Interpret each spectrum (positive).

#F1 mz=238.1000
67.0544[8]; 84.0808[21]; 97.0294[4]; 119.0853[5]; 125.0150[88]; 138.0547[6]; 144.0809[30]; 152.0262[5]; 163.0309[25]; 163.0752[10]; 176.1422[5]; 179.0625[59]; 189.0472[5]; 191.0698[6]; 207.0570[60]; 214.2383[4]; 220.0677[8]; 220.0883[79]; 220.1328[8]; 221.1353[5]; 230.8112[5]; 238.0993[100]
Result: Ion C13H17ClNO+, likely [M+H]+ of C13H16ClNO; structure open. Retention time: 2.6 min.
Peak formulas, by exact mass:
m/z 67.0544 C5H7+ (loss of C8H10ClNO)
m/z 84.0808 C5H10N+ (loss of C8H7ClO)
m/z 119.0853 C9H11+ (loss of C4H6ClNO)
m/z 125.0150 C7H6Cl+ (loss of C6H11NO)
m/z 144.0809 C10H10N+ (loss of C3H7ClO)
m/z 152.0262 C8H7ClN+ (loss of C5H10O)
m/z 163.0309 C10H8Cl+ (loss of C3H9NO)
m/z 179.0625 C11H12Cl+ (loss of C2H5NO)
m/z 189.0472 C12H10Cl+ (loss of CH7NO)
m/z 207.0570 C12H12ClO+ (loss of CH5N)
m/z 220.0883 C13H15ClN+ (loss of H2O)
m/z 238.0993 C13H17ClNO+ (precursor)

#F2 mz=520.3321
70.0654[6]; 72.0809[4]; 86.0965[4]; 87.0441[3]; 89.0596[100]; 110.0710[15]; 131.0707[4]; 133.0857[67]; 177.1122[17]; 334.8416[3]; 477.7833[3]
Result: The ion is C22H50NO12+. Retention time: 2.9 min.
Peak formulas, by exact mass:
m/z 89.0596 C4H9O2+
m/z 133.0857 C6H13O3+
m/z 177.1122 C8H17O4+

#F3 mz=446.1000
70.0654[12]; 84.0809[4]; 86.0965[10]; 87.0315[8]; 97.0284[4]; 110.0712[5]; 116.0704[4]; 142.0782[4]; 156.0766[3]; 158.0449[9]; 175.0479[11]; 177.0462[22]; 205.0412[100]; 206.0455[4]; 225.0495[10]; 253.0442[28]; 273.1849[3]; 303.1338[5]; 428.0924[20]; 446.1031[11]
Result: Ion C18H14F2N7O5+; neutral C18H13F2N7O5, RDBE 15; structure open. Retention time: 3.2 min.
Peak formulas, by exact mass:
m/z 70.0654 C4H8N+
m/z 110.0712 C5H8N3+
m/z 428.0924 C18H12F2N7O4+ (loss of H2O)
m/z 446.1031 C18H14F2N7O5+ (precursor)

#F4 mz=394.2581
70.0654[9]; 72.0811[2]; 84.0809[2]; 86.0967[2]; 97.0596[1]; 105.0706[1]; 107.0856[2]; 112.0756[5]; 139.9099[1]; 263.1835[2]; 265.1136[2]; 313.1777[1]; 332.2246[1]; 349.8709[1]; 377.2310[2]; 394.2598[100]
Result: The ion is C22H36NO5+. Retention time: 3.6 min.
Peak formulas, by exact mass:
m/z 70.0654 C4H8N+
m/z 72.0811 C4H10N+
m/z 84.0809 C5H10N+
m/z 86.0967 C5H12N+
m/z 105.0706 C8H9+
m/z 107.0856 C8H11+
m/z 112.0756 C6H10NO+
m/z 377.2310 C22H33O5+ (loss of NH3)
m/z 394.2598 C22H36NO5+ (precursor)

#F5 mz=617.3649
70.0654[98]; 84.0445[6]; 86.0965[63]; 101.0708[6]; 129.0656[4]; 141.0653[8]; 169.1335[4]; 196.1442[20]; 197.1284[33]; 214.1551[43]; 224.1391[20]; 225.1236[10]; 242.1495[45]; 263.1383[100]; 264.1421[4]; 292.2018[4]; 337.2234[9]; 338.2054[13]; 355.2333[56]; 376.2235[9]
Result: Ion C31H49N6O7+, likely [M+H]+ of C31H48N6O7; structure open. Retention time: 3.8 min.
Peak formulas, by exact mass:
m/z 70.0654 C4H8N+
m/z 84.0445 C4H6NO+
m/z 86.0965 C5H12N+
m/z 101.0708 C4H9N2O+
m/z 141.0653 C6H9N2O2+
m/z 196.1442 C10H18N3O+
m/z 197.1284 C10H17N2O2+
m/z 214.1551 C10H20N3O2+
m/z 224.1391 C11H18N3O2+
m/z 225.1236 C11H17N2O3+
m/z 242.1495 C11H20N3O3+
m/z 263.1383 C14H19N2O3+
m/z 337.2234 C17H29N4O3+
m/z 355.2333 C17H31N4O4+
m/z 376.2235 C20H30N3O4+

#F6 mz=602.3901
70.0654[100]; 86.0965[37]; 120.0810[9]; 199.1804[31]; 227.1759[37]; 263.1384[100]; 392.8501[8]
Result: Ion C32H52N5O6+, likely [M+H]+ of C32H51N5O6; structure open. Class: Polypeptides. Retention time: 4.1 min.
Peak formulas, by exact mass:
m/z 70.0654 C4H8N+
m/z 86.0965 C5H12N+
m/z 120.0810 C8H10N+
m/z 199.1804 C11H23N2O+
m/z 227.1759 C12H23N2O2+
m/z 263.1384 C14H19N2O3+

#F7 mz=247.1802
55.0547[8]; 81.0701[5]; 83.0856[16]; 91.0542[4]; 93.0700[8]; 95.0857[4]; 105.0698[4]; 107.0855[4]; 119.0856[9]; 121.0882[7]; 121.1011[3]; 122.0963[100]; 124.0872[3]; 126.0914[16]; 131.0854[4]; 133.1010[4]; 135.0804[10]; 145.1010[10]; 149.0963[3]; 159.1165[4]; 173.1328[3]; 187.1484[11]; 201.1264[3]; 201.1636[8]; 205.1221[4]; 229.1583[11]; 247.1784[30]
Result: The ion is C15H23N2O+. Retention time: 4.1 min.
Peak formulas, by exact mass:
m/z 55.0547 C4H7+ (loss of C11H16N2O)
m/z 81.0701 C6H9+ (loss of C9H14N2O)
m/z 83.0856 C6H11+ (loss of C9H12N2O)
m/z 91.0542 C7H7+ (loss of C8H16N2O)
m/z 93.0700 C7H9+ (loss of C8H14N2O)
m/z 105.0698 C8H9+ (loss of C7H14N2O)
m/z 107.0855 C8H11+ (loss of C7H12N2O)
m/z 119.0856 C9H11+ (loss of C6H12N2O)
m/z 122.0963 C8H12N+ (loss of C7H11NO)
m/z 126.0914 C7H12NO+ (loss of C8H11N)
m/z 131.0854 C10H11+ (loss of C5H12N2O)
m/z 135.0804 C9H11O+ (loss of C6H12N2)
m/z 145.1010 C11H13+ (loss of C4H10N2O)
m/z 159.1165 C12H15+ (loss of C3H8N2O)
m/z 187.1484 C14H19+ (loss of CH4N2O)
m/z 247.1784 C15H23N2O+ (precursor)

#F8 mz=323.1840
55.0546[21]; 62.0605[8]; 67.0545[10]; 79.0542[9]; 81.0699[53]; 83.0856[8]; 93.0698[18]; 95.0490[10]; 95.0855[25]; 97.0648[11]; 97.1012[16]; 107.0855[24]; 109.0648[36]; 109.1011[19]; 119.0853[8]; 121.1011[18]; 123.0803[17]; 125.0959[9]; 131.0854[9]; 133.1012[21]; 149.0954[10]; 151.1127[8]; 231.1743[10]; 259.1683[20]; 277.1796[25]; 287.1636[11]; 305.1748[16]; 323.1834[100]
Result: The ion is C18H27O5+. Retention time: 4.3 min.
Peak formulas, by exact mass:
m/z 55.0546 C4H7+
m/z 67.0545 C5H7+
m/z 79.0542 C6H7+
m/z 81.0699 C6H9+
m/z 83.0856 C6H11+
m/z 93.0698 C7H9+
m/z 95.0490 C6H7O+
m/z 95.0855 C7H11+
m/z 97.0648 C6H9O+
m/z 97.1012 C7H13+
m/z 107.0855 C8H11+
m/z 109.0648 C7H9O+
m/z 109.1011 C8H13+
m/z 119.0853 C9H11+
m/z 121.1011 C9H13+
m/z 123.0803 C8H11O+
m/z 125.0959 C8H13O+ (loss of C10H14O4)
m/z 131.0854 C10H11+ (loss of C8H16O5)
m/z 133.1012 C10H13+ (loss of C8H14O5)
m/z 149.0954 C10H13O+ (loss of C8H14O4)
m/z 231.1743 C16H23O+ (loss of C2H4O4)
m/z 259.1683 C17H23O2+ (loss of CH2O2 + H2O)
m/z 277.1796 C17H25O3+ (loss of CH2O2)
m/z 287.1636 C18H23O3+ (loss of 2 H2O)
m/z 305.1748 C18H25O4+ (loss of H2O)
m/z 323.1834 C18H27O5+ (precursor)

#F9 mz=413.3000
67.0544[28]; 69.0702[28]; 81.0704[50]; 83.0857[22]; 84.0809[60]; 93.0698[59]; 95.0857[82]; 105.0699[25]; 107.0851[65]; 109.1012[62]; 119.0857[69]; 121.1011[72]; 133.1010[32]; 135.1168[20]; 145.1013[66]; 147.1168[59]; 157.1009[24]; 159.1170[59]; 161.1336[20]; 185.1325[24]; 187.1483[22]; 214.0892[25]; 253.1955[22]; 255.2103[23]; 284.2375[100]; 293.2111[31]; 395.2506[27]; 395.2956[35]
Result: The ion is C22H41N2O5+. Another ion of the same compound would help confirm this. Retention time: 4.5 min.
Peak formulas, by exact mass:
m/z 67.0544 C5H7+
m/z 69.0702 C5H9+
m/z 81.0704 C6H9+
m/z 83.0857 C6H11+
m/z 84.0809 C5H10N+
m/z 93.0698 C7H9+
m/z 95.0857 C7H11+
m/z 105.0699 C8H9+
m/z 107.0851 C8H11+
m/z 109.1012 C8H13+
m/z 119.0857 C9H11+
m/z 121.1011 C9H13+
m/z 133.1010 C10H13+
m/z 135.1168 C10H15+
m/z 145.1013 C11H13+
m/z 147.1168 C11H15+
m/z 157.1009 C12H13+
m/z 159.1170 C12H15+
m/z 185.1325 C14H17+
m/z 187.1483 C14H19+
m/z 253.1955 C19H25+ (loss of C3H16N2O5)
m/z 255.2103 C19H27+ (loss of C3H14N2O5)
m/z 284.2375 C20H30N+ (loss of C2H11NO5)
m/z 293.2111 C18H29O3+ (loss of C4H12N2O2)

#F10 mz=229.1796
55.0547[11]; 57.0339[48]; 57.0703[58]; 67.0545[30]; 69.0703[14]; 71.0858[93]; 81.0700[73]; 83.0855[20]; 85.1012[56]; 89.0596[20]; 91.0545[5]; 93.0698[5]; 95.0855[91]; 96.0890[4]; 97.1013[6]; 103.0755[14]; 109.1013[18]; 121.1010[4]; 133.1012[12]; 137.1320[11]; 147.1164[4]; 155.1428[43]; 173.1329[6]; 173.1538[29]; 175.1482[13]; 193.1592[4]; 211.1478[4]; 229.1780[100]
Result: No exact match. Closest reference: MG 12:0 ([M+H-H2O]+ 257.2111), shifted by -28.0313 (-C2H4). (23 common, 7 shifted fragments) Ion formula C13H25O3+. The link is tentative. Retention time: 4.7 min.
Peak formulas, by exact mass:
m/z 55.0547 C4H7+ (loss of C9H18O3)
m/z 57.0339 C3H5O+ (loss of C10H20O2)
m/z 57.0703 C4H9+ (loss of C9H16O3)
m/z 67.0545 C5H7+ (loss of C8H18O3)
m/z 69.0703 C5H9+ (loss of C8H16O3)
m/z 71.0858 C5H11+ (loss of C8H14O3)
m/z 81.0700 C6H9+ (loss of C7H16O3)
m/z 83.0855 C6H11+ (loss of C7H14O3)
m/z 85.1012 C6H13+ (loss of C7H12O3)
m/z 91.0545 C7H7+ (loss of C6H18O3)
m/z 93.0698 C7H9+ (loss of C6H16O3)
m/z 95.0855 C7H11+ (loss of C6H14O3)
m/z 97.1013 C7H13+ (loss of C6H12O3)
m/z 103.0755 C5H11O2+ (loss of C8H14O)
m/z 109.1013 C8H13+ (loss of C5H12O3)
m/z 121.1010 C9H13+ (loss of C4H12O3)
m/z 133.1012 C10H13+ (loss of C3H12O3)
m/z 147.1164 C11H15+ (loss of C2H10O3)
m/z 155.1428 C10H19O+ (loss of C3H6O2)
m/z 173.1538 C10H21O2+ (loss of C3H4O)
m/z 229.1780 C13H25O3+ (precursor)

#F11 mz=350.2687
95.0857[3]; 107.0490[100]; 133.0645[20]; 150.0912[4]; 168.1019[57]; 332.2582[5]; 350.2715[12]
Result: Ion C21H36NO3+, likely [M+H]+ of C21H35NO3; structure open. Retention time: 5.9 min.
Peak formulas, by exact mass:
m/z 107.0490 C7H7O+
m/z 133.0645 C9H9O+
m/z 150.0912 C9H12NO+
m/z 168.1019 C9H14NO2+ (loss of C12H22O)
m/z 332.2582 C21H34NO2+ (loss of H2O)
m/z 350.2715 C21H36NO3+ (precursor)
Structure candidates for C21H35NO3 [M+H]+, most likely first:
CCCCCCCCCCCC(=O)NC(CO)Cc1ccc(O)cc1 (in silico) 23%
not listed 77%

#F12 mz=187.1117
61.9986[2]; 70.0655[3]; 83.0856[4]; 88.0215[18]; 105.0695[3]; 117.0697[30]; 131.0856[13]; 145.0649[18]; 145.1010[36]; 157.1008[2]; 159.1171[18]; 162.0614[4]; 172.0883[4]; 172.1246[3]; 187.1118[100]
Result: The ion is C13H15O+. Retention time: 6.1 min.
Peak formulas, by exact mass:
m/z 83.0856 C6H11+ (loss of C7H4O)
m/z 105.0695 C8H9+ (loss of C5H6O)
m/z 117.0697 C9H9+ (loss of C4H6O)
m/z 131.0856 C10H11+ (loss of C3H4O)
m/z 145.0649 C10H9O+ (loss of C3H6)
m/z 145.1010 C11H13+ (loss of C2H2O)
m/z 157.1008 C12H13+ (loss of CH2O)
m/z 159.1171 C12H15+ (loss of CO)
m/z 172.0883 C12H12O+•
m/z 187.1118 C13H15O+ (precursor)

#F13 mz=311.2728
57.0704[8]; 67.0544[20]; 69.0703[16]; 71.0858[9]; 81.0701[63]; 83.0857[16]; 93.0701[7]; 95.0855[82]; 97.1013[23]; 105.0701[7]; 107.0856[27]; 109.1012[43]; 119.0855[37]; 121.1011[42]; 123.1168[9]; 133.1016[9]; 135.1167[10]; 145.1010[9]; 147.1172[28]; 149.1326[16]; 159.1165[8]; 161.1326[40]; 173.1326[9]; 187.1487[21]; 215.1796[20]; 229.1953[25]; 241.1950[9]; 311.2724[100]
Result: Precursor ion composition C23H35+; no structure assigned. Retention time: 6.4 min.
Peak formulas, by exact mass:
m/z 57.0704 C4H9+
m/z 67.0544 C5H7+
m/z 69.0703 C5H9+
m/z 71.0858 C5H11+
m/z 81.0701 C6H9+
m/z 83.0857 C6H11+
m/z 93.0701 C7H9+
m/z 95.0855 C7H11+
m/z 97.1013 C7H13+
m/z 105.0701 C8H9+
m/z 107.0856 C8H11+
m/z 109.1012 C8H13+
m/z 119.0855 C9H11+ (loss of C14H24)
m/z 121.1011 C9H13+ (loss of C14H22)
m/z 123.1168 C9H15+ (loss of C14H20)
m/z 133.1016 C10H13+ (loss of C13H22)
m/z 135.1167 C10H15+ (loss of C13H20)
m/z 145.1010 C11H13+ (loss of C12H22)
m/z 147.1172 C11H15+ (loss of C12H20)
m/z 149.1326 C11H17+ (loss of C12H18)
m/z 159.1165 C12H15+ (loss of C11H20)
m/z 161.1326 C12H17+ (loss of C11H18)
m/z 173.1326 C13H17+ (loss of C10H18)
m/z 187.1487 C14H19+ (loss of C9H16)
m/z 215.1796 C16H23+ (loss of C7H12)
m/z 229.1953 C17H25+ (loss of C6H10)
m/z 241.1950 C18H25+ (loss of C5H10)
m/z 311.2724 C23H35+ (precursor)

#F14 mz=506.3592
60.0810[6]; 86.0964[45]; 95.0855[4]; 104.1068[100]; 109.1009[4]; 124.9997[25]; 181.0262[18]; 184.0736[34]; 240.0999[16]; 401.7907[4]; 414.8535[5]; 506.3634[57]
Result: LPC O-18:2, C26H52NO6P, [M+H]+ (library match). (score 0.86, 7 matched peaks). Retention time: 6.6 min.
Peak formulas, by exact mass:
m/z 86.0964 C5H12N+
m/z 95.0855 C7H11+
m/z 104.1068 C5H14NO+
m/z 124.9997 C2H6O4P+
m/z 181.0262 C5H10O5P+
m/z 184.0736 C5H15NO4P+
m/z 240.0999 C8H19NO5P+
m/z 506.3634 C26H53NO6P+ (precursor)

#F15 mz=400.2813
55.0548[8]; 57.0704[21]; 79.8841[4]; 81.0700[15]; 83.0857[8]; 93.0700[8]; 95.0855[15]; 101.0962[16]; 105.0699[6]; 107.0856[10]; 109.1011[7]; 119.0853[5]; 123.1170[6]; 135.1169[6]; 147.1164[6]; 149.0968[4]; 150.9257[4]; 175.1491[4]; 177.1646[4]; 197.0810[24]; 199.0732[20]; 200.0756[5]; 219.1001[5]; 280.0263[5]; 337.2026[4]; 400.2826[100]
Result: Ion C23H39NNaO3+, likely [M+Na]+ of C23H39NO3; structure open. Another ion of the same compound would help confirm this. Retention time: 6.7 min.
Peak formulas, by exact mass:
m/z 55.0548 C4H7+
m/z 57.0704 C4H9+
m/z 81.0700 C6H9+
m/z 83.0857 C6H11+
m/z 93.0700 C7H9+
m/z 95.0855 C7H11+
m/z 101.0962 C6H13O+
m/z 105.0699 C8H9+
m/z 107.0856 C8H11+
m/z 109.1011 C8H13+
m/z 119.0853 C9H11+
m/z 123.1170 C9H15+
m/z 135.1169 C10H15+
m/z 147.1164 C11H15+
m/z 149.0968 C10H13O+
m/z 177.1646 C13H21+
m/z 199.0732 C11H12NaO2+
m/z 400.2826 C23H39NNaO3+ (precursor)

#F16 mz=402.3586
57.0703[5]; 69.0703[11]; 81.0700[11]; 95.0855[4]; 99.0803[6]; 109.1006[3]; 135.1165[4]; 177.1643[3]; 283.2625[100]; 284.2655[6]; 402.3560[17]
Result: The ion is C23H48NO4+. Retention time: 6.7 min.
Peak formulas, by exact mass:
m/z 57.0703 C4H9+
m/z 69.0703 C5H9+
m/z 81.0700 C6H9+
m/z 99.0803 C6H11O+
m/z 135.1165 C10H15+
m/z 283.2625 C18H35O2+ (loss of C5H13NO2)
m/z 402.3560 C23H48NO4+ (precursor)
Structure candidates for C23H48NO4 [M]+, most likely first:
2-hexadecanoyloxyethyl-bis(2-hydroxyethyl)-methylazanium, CCCCCCCCCCCCCCCC(=O)OCC[N+](C)(CCO)CCO 37%
not listed 63%

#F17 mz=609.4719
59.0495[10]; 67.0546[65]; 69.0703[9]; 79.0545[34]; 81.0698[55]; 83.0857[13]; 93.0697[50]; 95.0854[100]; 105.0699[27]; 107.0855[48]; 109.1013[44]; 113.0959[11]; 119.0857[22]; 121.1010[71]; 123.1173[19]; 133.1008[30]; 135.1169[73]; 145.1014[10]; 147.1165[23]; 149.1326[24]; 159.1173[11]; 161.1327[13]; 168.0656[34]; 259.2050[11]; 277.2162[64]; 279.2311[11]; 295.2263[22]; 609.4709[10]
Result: Ion C36H65O7+; neutral C36H64O7, RDBE 5; structure open. Retention time: 6.8 min.
Peak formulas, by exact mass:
m/z 59.0495 C3H7O+
m/z 67.0546 C5H7+
m/z 69.0703 C5H9+
m/z 79.0545 C6H7+
m/z 81.0698 C6H9+
m/z 83.0857 C6H11+
m/z 93.0697 C7H9+
m/z 95.0854 C7H11+
m/z 105.0699 C8H9+
m/z 107.0855 C8H11+
m/z 109.1013 C8H13+
m/z 113.0959 C7H13O+
m/z 119.0857 C9H11+
m/z 121.1010 C9H13+
m/z 123.1173 C9H15+
m/z 133.1008 C10H13+
m/z 135.1169 C10H15+
m/z 145.1014 C11H13+
m/z 147.1165 C11H15+
m/z 149.1326 C11H17+
m/z 159.1173 C12H15+
m/z 161.1327 C12H17+
m/z 259.2050 C18H27O+
m/z 277.2162 C18H29O2+
m/z 279.2311 C18H31O2+
m/z 295.2263 C18H31O3+
m/z 609.4709 C36H65O7+ (precursor)

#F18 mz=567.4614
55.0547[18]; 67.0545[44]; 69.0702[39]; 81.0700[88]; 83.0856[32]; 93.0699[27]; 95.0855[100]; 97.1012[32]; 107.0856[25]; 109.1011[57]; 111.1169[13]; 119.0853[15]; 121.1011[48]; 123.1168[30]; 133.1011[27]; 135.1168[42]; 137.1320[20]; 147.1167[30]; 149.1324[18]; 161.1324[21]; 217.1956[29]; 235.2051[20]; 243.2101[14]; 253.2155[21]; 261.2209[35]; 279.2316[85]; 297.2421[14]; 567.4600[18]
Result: Ion formula probably C34H63O6+. Retention time: 7.2 min.
Peak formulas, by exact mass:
m/z 55.0547 C4H7+
m/z 67.0545 C5H7+
m/z 69.0702 C5H9+
m/z 81.0700 C6H9+
m/z 83.0856 C6H11+
m/z 93.0699 C7H9+
m/z 95.0855 C7H11+
m/z 97.1012 C7H13+
m/z 107.0856 C8H11+
m/z 109.1011 C8H13+
m/z 111.1169 C8H15+
m/z 119.0853 C9H11+
m/z 121.1011 C9H13+
m/z 123.1168 C9H15+
m/z 133.1011 C10H13+
m/z 135.1168 C10H15+
m/z 137.1320 C10H17+
m/z 147.1167 C11H15+
m/z 149.1324 C11H17+
m/z 161.1324 C12H17+
m/z 217.1956 C16H25+
m/z 235.2051 C16H27O+
m/z 243.2101 C18H27+
m/z 253.2155 C16H29O2+
m/z 261.2209 C18H29O+
m/z 279.2316 C18H31O2+
m/z 297.2421 C18H33O3+
m/z 567.4600 C34H63O6+ (precursor)

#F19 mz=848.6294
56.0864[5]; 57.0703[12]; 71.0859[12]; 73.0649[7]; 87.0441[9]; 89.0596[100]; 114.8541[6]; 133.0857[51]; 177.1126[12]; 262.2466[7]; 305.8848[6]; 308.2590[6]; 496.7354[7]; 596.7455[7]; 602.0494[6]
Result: Ion C42H90NO15+, likely [M+NH4]+ of C42H86O15; structure open. Class: Organooxygen compounds. Retention time: 7.7 min.
Peak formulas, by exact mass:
m/z 57.0703 C4H9+
m/z 71.0859 C5H11+
m/z 73.0649 C4H9O+
m/z 87.0441 C4H7O2+
m/z 89.0596 C4H9O2+
m/z 133.0857 C6H13O3+
m/z 177.1126 C8H17O4+
m/z 308.2590 C19H34NO2+
Structure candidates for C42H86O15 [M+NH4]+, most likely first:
CCCCCCCCCCCCCCOCCOCCOCCOCCOCCOCCOCCOCCOCCOCCOCCOCCOCCOCCO 30%
not listed 70%

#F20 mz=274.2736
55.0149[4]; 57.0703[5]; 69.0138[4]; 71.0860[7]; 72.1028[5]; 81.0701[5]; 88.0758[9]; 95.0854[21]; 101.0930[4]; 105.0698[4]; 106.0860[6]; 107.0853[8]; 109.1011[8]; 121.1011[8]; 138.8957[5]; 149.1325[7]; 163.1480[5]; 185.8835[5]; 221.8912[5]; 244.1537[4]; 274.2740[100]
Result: The ion is C16H36NO2+. Retention time: 8.1 min.
Peak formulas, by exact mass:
m/z 57.0703 C4H9+
m/z 71.0860 C5H11+
m/z 81.0701 C6H9+ (loss of C10H27NO2)
m/z 88.0758 C4H10NO+ (loss of C12H26O)
m/z 95.0854 C7H11+ (loss of C9H25NO2)
m/z 106.0860 C4H12NO2+ (loss of C12H24)
m/z 107.0853 C8H11+ (loss of C8H25NO2)
m/z 109.1011 C8H13+ (loss of C8H23NO2)
m/z 121.1011 C9H13+ (loss of C7H23NO2)
m/z 149.1325 C11H17+ (loss of C5H19NO2)
m/z 274.2740 C16H36NO2+ (precursor)
Structure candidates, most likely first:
Palmitic acid, CCCCCCCCCCCCCCCC(=O)O as [M+NH4]+ 13%
Methyl pentadecanoate, CCCCCCCCCCCCCCC(=O)OC as [M+NH4]+ 5%
Lauryldiethanolamine, CCCCCCCCCCCCN(CCO)CCO as [M+H]+ 4%
not listed 78%

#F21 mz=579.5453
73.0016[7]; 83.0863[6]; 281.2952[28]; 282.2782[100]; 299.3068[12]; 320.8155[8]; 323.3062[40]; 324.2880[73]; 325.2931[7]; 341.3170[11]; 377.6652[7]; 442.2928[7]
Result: Ion C36H71N2O3+, likely [M+H]+ of C36H70N2O3; structure open. Retention time: 9.8 min.
Peak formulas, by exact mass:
m/z 83.0863 C6H11+
m/z 281.2952 C18H37N2+
m/z 282.2782 C18H36NO+
m/z 323.3062 C20H39N2O+
m/z 341.3170 C20H41N2O2+
Structure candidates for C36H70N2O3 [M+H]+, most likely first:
CCCCCCCCCCCCCCCC(=O)NCCN(C(C)=O)C(=O)CCCCCCCCCCCCCCC (in silico) 22%
not listed 78%

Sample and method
Sample origin: Mus musculus
MS platform: Q Exactive
Extract: methanol-water (1:1)
Time: surgery
Latitude and longitude as deposited: 42.06 N, 87.67 W
Material: stool
Strain: C57BL/6N
Treatment: MV
Sleep: ad libitum
Method: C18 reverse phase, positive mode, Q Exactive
Title: ONR Primary - Stool
